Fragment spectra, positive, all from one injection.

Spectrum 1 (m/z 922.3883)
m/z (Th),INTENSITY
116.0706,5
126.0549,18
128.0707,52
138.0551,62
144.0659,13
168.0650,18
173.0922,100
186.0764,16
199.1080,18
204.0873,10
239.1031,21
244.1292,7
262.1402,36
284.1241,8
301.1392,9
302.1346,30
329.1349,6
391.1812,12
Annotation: Formula C37H59N7O20, ion [M+H]+. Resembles (NAG)(anNAM)-AemA (C1(O)C(O)C(CO)OC(OC2C3COC(O3)C(NC(C)=O)C2OC(C)C(=O)NC(C)C(=O)NC(CCC(=O)NC(CCCC(N)C(=O)O)C(=O)NC(C)C(=O)O)C(=O)O)C1NC(C)=O) but not peak for peak; possibly an isomer. (Carboxylic acids and derivatives). Elutes at 150 s.
Peak assignments: 302.1346 = C12H20N3O6+; 301.1392 = C13H21N2O6+; 284.1241 = C12H18N3O5+; 262.1402 = C10H20N3O5+; 244.1292 = C10H18N3O4+; 199.1080 = C9H15N2O3+; 186.0764 = C8H12NO4+; 173.0922 = C7H13N2O3+; 168.0650 = C8H10NO3+; 144.0659 = C6H10NO3+; 138.0551 = C7H8NO2+; 128.0707 = C6H10NO2+; 126.0549 = C6H8NO2+; 116.0706 = C5H10NO2+

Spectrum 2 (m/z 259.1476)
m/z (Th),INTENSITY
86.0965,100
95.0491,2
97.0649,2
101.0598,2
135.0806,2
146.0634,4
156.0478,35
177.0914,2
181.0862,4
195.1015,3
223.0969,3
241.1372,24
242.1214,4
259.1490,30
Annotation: Likely formula C12H22N2O2S ([M+H]+, ion C12H23N2O2S+). (p = 0.84). Elutes at 236 s.
Peak assignments: 259.1490 = C12H23N2O2S+ precursor; 241.1372 = C12H21N2OS+ (loss of H2O); 156.0478 = C7H10NOS+; 146.0634 = C6H12NOS+; 86.0965 = C5H12N+

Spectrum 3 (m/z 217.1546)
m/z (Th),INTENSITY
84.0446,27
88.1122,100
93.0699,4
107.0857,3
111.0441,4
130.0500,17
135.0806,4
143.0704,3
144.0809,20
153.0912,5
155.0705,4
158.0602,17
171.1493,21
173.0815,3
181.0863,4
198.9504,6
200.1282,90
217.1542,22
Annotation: Likely formula C10H20N2O3 ([M+H]+, ion C10H21N2O3+). Class: Carboxylic acids and derivatives. (p = 0.95). Elutes at 192 s.
Peak assignments: 217.1542 = C10H21N2O3+ precursor; 200.1282 = C10H18NO3+ (loss of NH3); 171.1493 = C9H19N2O+ (loss of CH2O2); 153.0912 = C9H13O2+ (loss of CH8N2O); 135.0806 = C9H11O+ (loss of CH10N2O2); 130.0500 = C5H8NO3+ (loss of C5H13N); 111.0441 = C6H7O2+; 88.1122 = C5H14N+; 84.0446 = C4H6NO+
Chance of each structure for C10H20N2O3 [M+H]+: 2-amino-5-oxo-5-(pentylamino)pentanoic acid, CCCCCNC(=O)CCC(N)C(=O)O, p=0.17; CC(C)CCNC(=O)CCC(N)C(=O)O (in silico), p=0.08; 2-amino-5-(2-methylbutylamino)-5-oxopentanoic acid, CCC(C)CNC(=O)CCC(N)C(=O)O (in silico), p=0.05; other, p=0.70

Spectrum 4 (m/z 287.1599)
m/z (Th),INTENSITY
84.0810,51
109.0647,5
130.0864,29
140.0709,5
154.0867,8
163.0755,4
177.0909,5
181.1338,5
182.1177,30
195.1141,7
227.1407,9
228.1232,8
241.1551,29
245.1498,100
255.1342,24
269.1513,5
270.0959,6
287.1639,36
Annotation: Likely formula C13H22N2O5 ([M+H]+, ion C13H23N2O5+). Class: Carboxylic acids and derivatives. (p = 0.85). Elutes at 126 s.
Peak assignments: 255.1342 = C12H19N2O4+ (loss of CH4O); 245.1498 = C11H21N2O4+ (loss of C2H2O); 241.1551 = C12H21N2O3+ (loss of CH2O2); 228.1232 = C11H18NO4+ (loss of C2H5NO); 182.1177 = C10H16NO2+; 181.1338 = C10H17N2O+; 177.0909 = C11H13O2+; 163.0755 = C10H11O2+; 154.0867 = C8H12NO2+; 140.0709 = C7H10NO2+; 130.0864 = C6H12NO2+; 109.0647 = C7H9O+; 84.0810 = C5H10N+

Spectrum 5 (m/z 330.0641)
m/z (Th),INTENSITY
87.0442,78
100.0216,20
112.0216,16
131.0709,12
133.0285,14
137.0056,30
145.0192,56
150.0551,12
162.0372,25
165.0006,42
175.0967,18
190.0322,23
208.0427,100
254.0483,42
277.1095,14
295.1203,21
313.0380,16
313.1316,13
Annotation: Ion formula probably C13H16NO7S+. (p = 0.65). Elutes at 193 s.
Peak assignments: 313.0380 = C13H13O7S+ (loss of NH3); 254.0483 = C11H12NO4S+ (loss of C2H4O3); 208.0427 = C10H10NO2S+; 190.0322 = C10H8NOS+; 165.0006 = C8H5O2S+; 162.0372 = C9H8NS+; 150.0551 = C8H8NO2+; 137.0056 = C7H5OS+; 133.0285 = C8H5O2+; 131.0709 = C6H11O3+; 112.0216 = C5H6NS+; 100.0216 = C4H6NS+; 87.0442 = C4H7O2+

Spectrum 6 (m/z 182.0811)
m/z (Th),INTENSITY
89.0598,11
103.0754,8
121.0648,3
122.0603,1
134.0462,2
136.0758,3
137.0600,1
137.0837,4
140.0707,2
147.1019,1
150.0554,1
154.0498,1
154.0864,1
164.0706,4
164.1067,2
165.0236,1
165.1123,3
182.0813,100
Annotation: Ion formula C9H12NO3+; adduct and structure open. (p = 1.00). Elutes at 114 s.
Peak assignments: 182.0813 = C9H12NO3+ precursor; 164.0706 = C9H10NO2+ (loss of H2O); 154.0864 = C8H12NO2+ (loss of CO); 154.0498 = C7H8NO3+ (loss of C2H4); 150.0554 = C8H8NO2+ (loss of CH4O); 140.0707 = C7H10NO2+ (loss of C2H2O); 137.0837 = C8H11NO+•; 137.0600 = C8H9O2+ (loss of CH3NO); 136.0758 = C8H10NO+ (loss of CH2O2); 122.0603 = C7H8NO+ (loss of C2H4O2); 121.0648 = C8H9O+ (loss of CH3NO2); 89.0598 = C4H9O2+ (loss of C5H3NO)

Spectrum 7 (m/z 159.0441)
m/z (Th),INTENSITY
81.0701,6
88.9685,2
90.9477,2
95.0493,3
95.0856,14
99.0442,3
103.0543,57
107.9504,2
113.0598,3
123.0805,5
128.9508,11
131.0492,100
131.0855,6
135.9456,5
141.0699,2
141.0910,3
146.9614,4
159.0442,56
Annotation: Ion formula C10H7O2+; adduct and structure open. (p = 1.00). Elutes at 239 s.
Peak assignments: 159.0442 = C10H7O2+ precursor; 131.0492 = C9H7O+ (loss of CO); 103.0543 = C8H7+ (loss of C2O2)
Chance of each structure for C10H6O2 [M+H]+: 1,2-Naphthoquinone, O=C1C=Cc2ccccc2C1=O, p=0.20; 1,4-Naphthoquinone, O=C1C=CC(=O)c2ccccc21, p=0.07; 3-methylideneindene-1,2-dione, C=C1C(=O)C(=O)c2ccccc21, p=0.05; other, p=0.68

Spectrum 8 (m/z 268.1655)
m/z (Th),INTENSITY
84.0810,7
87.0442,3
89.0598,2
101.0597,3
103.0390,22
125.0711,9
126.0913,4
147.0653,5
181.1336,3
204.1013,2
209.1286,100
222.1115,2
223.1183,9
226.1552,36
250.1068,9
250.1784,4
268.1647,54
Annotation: Likely formula C13H21N3O3 ([M+H]+, ion C13H22N3O3+). Class: Carboxylic acids and derivatives. (p = 0.91). Elutes at 163 s.
Peak assignments: 268.1647 = C13H22N3O3+ precursor; 226.1552 = C11H20N3O2+ (loss of C2H2O); 209.1286 = C11H17N2O2+ (loss of C2H5NO); 126.0913 = C7H12NO+; 125.0711 = C6H9N2O+; 103.0390 = C4H7O3+; 84.0810 = C5H10N+
Chance of each structure for C13H21N3O3 [M+H]+: CC(=O)NCCCCC1NC(=O)C2CCCN2C1=O (in silico), p=0.21; other, p=0.79

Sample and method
Source given for the study: environmental samples
Instrument: Q Exactive
Study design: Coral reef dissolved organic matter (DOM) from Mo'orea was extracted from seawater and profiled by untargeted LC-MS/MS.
Material: seawater DOM (PPL extract)
Method: Q Exactive LC-MS/MS, PPL extract
Setting: coral reef, Mo'orea
Dataset: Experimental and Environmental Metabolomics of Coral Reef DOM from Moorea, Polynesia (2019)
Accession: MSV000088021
